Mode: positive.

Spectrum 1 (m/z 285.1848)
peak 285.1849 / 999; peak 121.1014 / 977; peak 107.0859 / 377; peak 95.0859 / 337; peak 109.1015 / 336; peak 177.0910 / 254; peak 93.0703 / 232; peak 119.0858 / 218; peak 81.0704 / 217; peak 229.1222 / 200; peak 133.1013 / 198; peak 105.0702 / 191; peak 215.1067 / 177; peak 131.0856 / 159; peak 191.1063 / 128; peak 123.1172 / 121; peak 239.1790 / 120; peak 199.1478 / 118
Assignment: Composition C19H25O2+; not identified further. Estimated probability 1.00. tR 5.7 min.
Fragment ions: 285.1849 = C19H25O2+ precursor | 239.1790 = C18H23+ (loss of CH2O2) | 229.1222 = C15H17O2+ (loss of C4H8) | 215.1067 = C14H15O2+ (loss of C5H10) | 199.1478 = C15H19+ (loss of C4H6O2) | 191.1063 = C12H15O2+ (loss of C7H10) | 177.0910 = C11H13O2+ | 133.1013 = C10H13+ | 131.0856 = C10H11+ | 123.1172 = C9H15+ | 121.1014 = C9H13+ | 119.0858 = C9H11+ | 109.1015 = C8H13+ | 107.0859 = C8H11+ | 105.0702 = C8H9+ | 95.0859 = C7H11+ | 93.0703 = C7H9+ | 81.0704 = C6H9+

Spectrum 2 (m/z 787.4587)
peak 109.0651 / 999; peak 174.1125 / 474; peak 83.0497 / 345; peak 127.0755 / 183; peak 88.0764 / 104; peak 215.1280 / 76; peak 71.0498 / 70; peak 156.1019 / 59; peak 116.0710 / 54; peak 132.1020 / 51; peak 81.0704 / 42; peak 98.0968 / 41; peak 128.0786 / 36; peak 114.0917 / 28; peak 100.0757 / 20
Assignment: Composition C39H67N2O14+; not identified further. Estimated probability 0.92. tR 5.8 min.
Fragment ions: 215.1280 = C11H19O4+ | 174.1125 = C8H16NO3+ | 156.1019 = C8H14NO2+ | 132.1020 = C6H14NO2+ | 127.0755 = C7H11O2+ | 116.0710 = C5H10NO2+ | 109.0651 = C7H9O+ | 98.0968 = C6H12N+ | 88.0764 = C4H10NO+ | 83.0497 = C5H7O+ | 81.0704 = C6H9+ | 71.0498 = C4H7O+

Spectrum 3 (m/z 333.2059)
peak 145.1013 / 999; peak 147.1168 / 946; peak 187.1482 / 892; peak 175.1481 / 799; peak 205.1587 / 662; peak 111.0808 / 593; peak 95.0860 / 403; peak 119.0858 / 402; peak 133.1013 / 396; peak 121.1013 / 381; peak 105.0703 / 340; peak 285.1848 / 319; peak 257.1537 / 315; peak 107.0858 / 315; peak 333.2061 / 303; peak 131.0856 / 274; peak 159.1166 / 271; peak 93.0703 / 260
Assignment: Composition C20H29O4+; not identified further. Estimated probability 1.00. tR 5.7 min.
Fragment ions: 333.2061 = C20H29O4+ precursor | 285.1848 = C19H25O2+ (loss of CH4O2) | 257.1537 = C17H21O2+ (loss of C3H8O2) | 205.1587 = C14H21O+ | 187.1482 = C14H19+ | 175.1481 = C13H19+ | 159.1166 = C12H15+ | 147.1168 = C11H15+ | 145.1013 = C11H13+ | 133.1013 = C10H13+ | 131.0856 = C10H11+ | 121.1013 = C9H13+ | 119.0858 = C9H11+ | 111.0808 = C7H11O+ | 107.0858 = C8H11+ | 105.0703 = C8H9+ | 95.0860 = C7H11+ | 93.0703 = C7H9+
Structure candidates, most likely first: Andrographolide, C=C1CCC2C(C)(CO)C(O)CCC2(C)C1CC=C1C(=O)OCC1O as [M+H-H2O]+: 0.30 | Dehydroandrographolide, C=C1CCC2C(C)(CO)C(O)CCC2(C)C1CC=C1C=COC1=O as [M+H]+: 0.16 | C=C1CCC2C(C)(CO)C(O)CCC2(C)C1CC(O)C1=CCOC1=O as [M+H-H2O]+: 0.13 | C=C1CCC2C3(C)COC3CCC2(C)C1CC=C1C(=O)OCC1O as [M+H]+: 0.04 | C=C1CC(C)(CO)C2CC(O)CCC2(C)C1CC=C1C(=O)OCC1O as [M+H-H2O]+: 0.03 | other: 0.34

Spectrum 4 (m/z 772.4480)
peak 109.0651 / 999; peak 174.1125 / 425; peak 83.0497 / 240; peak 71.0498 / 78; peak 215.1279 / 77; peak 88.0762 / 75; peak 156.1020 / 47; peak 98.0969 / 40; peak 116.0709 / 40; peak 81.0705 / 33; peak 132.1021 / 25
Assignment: Level 3: related to the [M+H]+ ion of Turimycin H-5, COC1C(O)CC(=O)OC(C)CC=CC=CC(O)C(C)CC(CC=O)C1OC1OC(C)C(OC2CC(C)(O)C(OC(=O)CC(C)C)C(C)O2)C(N(C)C)C1O, with -CH2 (-14.0157 Da). So [M+H]+ of C39H65NO14. Probably one CH2 fewer (demethylated form or lower homolog); the site is not known. tR 5.8 min.
Fragment ions: 215.1279 = C11H19O4+ | 174.1125 = C8H16NO3+ | 156.1020 = C8H14NO2+ | 132.1021 = C6H14NO2+ | 116.0709 = C5H10NO2+ | 109.0651 = C7H9O+ | 98.0969 = C6H12N+ | 88.0762 = C4H10NO+ | 83.0497 = C5H7O+ | 81.0705 = C6H9+ | 71.0498 = C4H7O+

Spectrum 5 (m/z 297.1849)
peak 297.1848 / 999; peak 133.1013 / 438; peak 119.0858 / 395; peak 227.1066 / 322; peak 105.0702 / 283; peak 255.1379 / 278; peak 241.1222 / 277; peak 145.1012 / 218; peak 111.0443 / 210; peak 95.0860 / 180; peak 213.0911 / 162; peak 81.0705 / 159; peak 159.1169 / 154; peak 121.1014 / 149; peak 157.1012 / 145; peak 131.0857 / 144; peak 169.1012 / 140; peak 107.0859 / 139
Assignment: Composition C20H25O2+; not identified further. Estimated probability 1.00. tR 5.7 min.
Fragment ions: 297.1848 = C20H25O2+ precursor | 255.1379 = C17H19O2+ (loss of C3H6) | 241.1222 = C16H17O2+ (loss of C4H8) | 227.1066 = C15H15O2+ (loss of C5H10) | 213.0911 = C14H13O2+ (loss of C6H12) | 169.1012 = C13H13+ | 159.1169 = C12H15+ | 157.1012 = C12H13+ | 145.1012 = C11H13+ | 133.1013 = C10H13+ | 131.0857 = C10H11+ | 121.1014 = C9H13+ | 119.0858 = C9H11+ | 111.0443 = C6H7O2+ | 107.0859 = C8H11+ | 105.0702 = C8H9+ | 95.0860 = C7H11+ | 81.0705 = C6H9+

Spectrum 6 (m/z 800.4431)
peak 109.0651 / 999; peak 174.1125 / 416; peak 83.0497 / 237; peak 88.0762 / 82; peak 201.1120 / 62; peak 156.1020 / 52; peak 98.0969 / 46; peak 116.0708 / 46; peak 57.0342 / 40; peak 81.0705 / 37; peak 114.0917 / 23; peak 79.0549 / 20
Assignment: Composition C40H66NO15+; not identified further. Likely class: Carboxylic acids and derivatives. Estimated probability 1.00. tR 5.7 min.
Fragment ions: 201.1120 = C10H17O4+ | 174.1125 = C8H16NO3+ | 156.1020 = C8H14NO2+ | 116.0708 = C5H10NO2+ | 109.0651 = C7H9O+ | 98.0969 = C6H12N+ | 88.0762 = C4H10NO+ | 83.0497 = C5H7O+ | 57.0342 = C3H5O+

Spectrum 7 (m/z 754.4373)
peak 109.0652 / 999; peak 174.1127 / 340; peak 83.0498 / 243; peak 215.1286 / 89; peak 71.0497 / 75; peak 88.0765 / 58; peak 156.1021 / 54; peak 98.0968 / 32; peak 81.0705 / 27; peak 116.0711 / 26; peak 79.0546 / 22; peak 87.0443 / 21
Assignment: Composition C39H64NO13+; not identified further. Estimated probability 0.98. tR 5.9 min.
Fragment ions: 215.1286 = C11H19O4+ | 174.1127 = C8H16NO3+ | 156.1021 = C8H14NO2+ | 109.0652 = C7H9O+ | 88.0765 = C4H10NO+ | 83.0498 = C5H7O+ | 71.0497 = C4H7O+

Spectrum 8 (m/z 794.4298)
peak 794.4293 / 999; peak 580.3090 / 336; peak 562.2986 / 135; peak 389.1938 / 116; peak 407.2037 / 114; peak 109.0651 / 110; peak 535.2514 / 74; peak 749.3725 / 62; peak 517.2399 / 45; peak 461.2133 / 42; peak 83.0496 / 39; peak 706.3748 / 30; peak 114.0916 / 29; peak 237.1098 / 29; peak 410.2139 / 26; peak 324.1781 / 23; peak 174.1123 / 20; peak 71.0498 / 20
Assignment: C39H65NNaO14+; most likely C39H65NO14 as [M+Na]+. No structure assigned. Likely class: Organooxygen compounds. Estimated probability 0.99. tR 5.9 min.
Fragment ions: 794.4293 = C39H65NNaO14+ precursor | 749.3725 = C37H58NaO14+ (loss of C2H7N) | 580.3090 = C28H47NNaO10+ | 562.2986 = C28H45NNaO9+ | 535.2514 = C26H40NaO10+ | 517.2399 = C26H38NaO9+ | 407.2037 = C20H32NaO7+ | 389.1938 = C20H30NaO6+ | 324.1781 = C15H27NNaO5+ | 237.1098 = C11H18NaO4+ | 174.1123 = C8H16NO3+ | 114.0916 = C6H12NO+ | 109.0651 = C7H9O+ | 83.0496 = C5H7O+ | 71.0498 = C4H7O+
Structure candidates for C39H65NO14 [M+Na]+, most likely first: Leucomycin A5, CCCC(=O)OC1C(C)OC(OC2C(C)OC(OC3C(CC=O)CC(C)C(O)C=CC=CCC(C)OC(=O)CC(O)C3OC)C(O)C2N(C)C)CC1(C)O: 0.47 | CCCC(=O)OC1(C)CC(OC2C(C)OC(OC3C(CC=O)CC(C)C(O)C=CC=CCC(C)OC(=O)CC(O)C3OC)C(O)C2N(C)C)OC(C)C1O: 0.03 | COC1C(O)CC(=O)OC(C)CC=CC=CC(O)C(C)CC(CC=O)C1OC1OC(C)C(OC2CC(C)(O)C(OC(=O)C(C)C)C(C)O2)C(N(C)C)C1O (in silico): 0.03 | other: 0.47

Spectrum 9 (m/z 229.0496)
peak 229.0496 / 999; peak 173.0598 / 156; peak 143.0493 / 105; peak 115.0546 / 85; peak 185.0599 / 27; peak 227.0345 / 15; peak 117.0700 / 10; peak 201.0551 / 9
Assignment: C13H9O4+; most likely C13H8O4 as [M+H]+. No structure assigned. Estimated probability 0.86. tR 5.9 min.
Fragment ions: 229.0496 = C13H9O4+ precursor | 201.0551 = C12H9O3+ (loss of CO) | 185.0599 = C12H9O2+ (loss of CO2) | 173.0598 = C11H9O2+ (loss of C2O2) | 143.0493 = C10H7O+ (loss of C3H2O3) | 115.0546 = C9H7+
Structure candidates for C13H8O4 [M+H]+, most likely first: 7H-[2]benzofuro[5,6-g][1,3]benzodioxol-9-one, O=C1OCc2cc3ccc4c(c3cc21)OCO4: 0.19 | 8H-[2]benzofuro[6,5-f][1,3]benzodioxol-6-one, O=C1OCc2cc3cc4c(cc3cc21)OCO4: 0.10 | benzo[f][1,3]benzodioxole-6,7-dicarbaldehyde, O=Cc1cc2cc3c(cc2cc1C=O)OCO3: 0.06 | 4-methylpyrano[2,3-f]chromene-2,8-dione, Cc1cc(=O)oc2c1ccc1oc(=O)ccc12: 0.05 | other: 0.60

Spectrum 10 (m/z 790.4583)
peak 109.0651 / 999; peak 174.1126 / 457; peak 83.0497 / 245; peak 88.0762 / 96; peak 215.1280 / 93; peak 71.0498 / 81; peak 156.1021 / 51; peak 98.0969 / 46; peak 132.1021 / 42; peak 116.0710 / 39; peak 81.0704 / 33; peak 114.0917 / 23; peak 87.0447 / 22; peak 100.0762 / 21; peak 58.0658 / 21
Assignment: Composition C39H68NO15+; not identified further. Likely class: Fatty Acyls. Estimated probability 0.99. tR 5.9 min.
Fragment ions: 215.1280 = C11H19O4+ | 174.1126 = C8H16NO3+ | 156.1021 = C8H14NO2+ | 132.1021 = C6H14NO2+ | 109.0651 = C7H9O+ | 98.0969 = C6H12N+ | 88.0762 = C4H10NO+ | 83.0497 = C5H7O+ | 71.0498 = C4H7O+

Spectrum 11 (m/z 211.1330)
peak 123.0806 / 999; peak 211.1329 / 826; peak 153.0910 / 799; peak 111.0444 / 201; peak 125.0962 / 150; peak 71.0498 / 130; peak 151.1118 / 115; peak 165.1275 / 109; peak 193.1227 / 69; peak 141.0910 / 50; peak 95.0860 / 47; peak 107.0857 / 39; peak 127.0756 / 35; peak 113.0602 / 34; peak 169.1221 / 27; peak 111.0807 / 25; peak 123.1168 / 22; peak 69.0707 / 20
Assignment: Composition C12H19O3+; not identified further. Estimated probability 1.00. tR 6.1 min.
Fragment ions: 211.1329 = C12H19O3+ precursor | 193.1227 = C12H17O2+ (loss of H2O) | 165.1275 = C11H17O+ (loss of CH2O2) | 153.0910 = C9H13O2+ (loss of C3H6O) | 151.1118 = C10H15O+ (loss of C2H4O2) | 141.0910 = C8H13O2+ (loss of C4H6O) | 125.0962 = C8H13O+ (loss of C4H6O2) | 123.0806 = C8H11O+ (loss of C4H8O2) | 111.0444 = C6H7O2+ | 95.0860 = C7H11+ | 71.0498 = C4H7O+

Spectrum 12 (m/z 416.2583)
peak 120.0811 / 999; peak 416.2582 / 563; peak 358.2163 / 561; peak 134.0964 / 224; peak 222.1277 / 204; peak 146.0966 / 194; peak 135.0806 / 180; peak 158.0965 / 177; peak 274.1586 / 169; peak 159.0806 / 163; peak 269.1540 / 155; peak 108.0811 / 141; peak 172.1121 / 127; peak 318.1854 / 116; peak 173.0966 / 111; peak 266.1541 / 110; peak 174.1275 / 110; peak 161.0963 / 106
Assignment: Composition C28H34NO2+; not identified further. Likely class: Steroids and steroid derivatives. Estimated probability 1.00. tR 5.8 min.
Fragment ions: 416.2582 = C28H34NO2+ precursor | 358.2163 = C25H28NO+ (loss of C3H6O) | 318.1854 = C22H24NO+ (loss of C6H10O) | 274.1586 = C20H20N+ | 269.1540 = C18H21O2+ | 266.1541 = C18H20NO+ | 222.1277 = C16H16N+ | 174.1275 = C12H16N+ | 173.0966 = C12H13O+ | 172.1121 = C12H14N+ | 161.0963 = C11H13O+ | 159.0806 = C11H11O+ | 158.0965 = C11H12N+ | 146.0966 = C10H12N+ | 135.0806 = C9H11O+ | 134.0964 = C9H12N+ | 120.0811 = C8H10N+ | 108.0811 = C7H10N+

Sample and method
Instrument: Q Exactive HF
Preparation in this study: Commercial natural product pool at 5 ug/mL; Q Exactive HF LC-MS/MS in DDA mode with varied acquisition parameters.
Method: DDA, dynamic exclusion off
Dose: 5 ug/mL
Material: commercial natural products pool
Project: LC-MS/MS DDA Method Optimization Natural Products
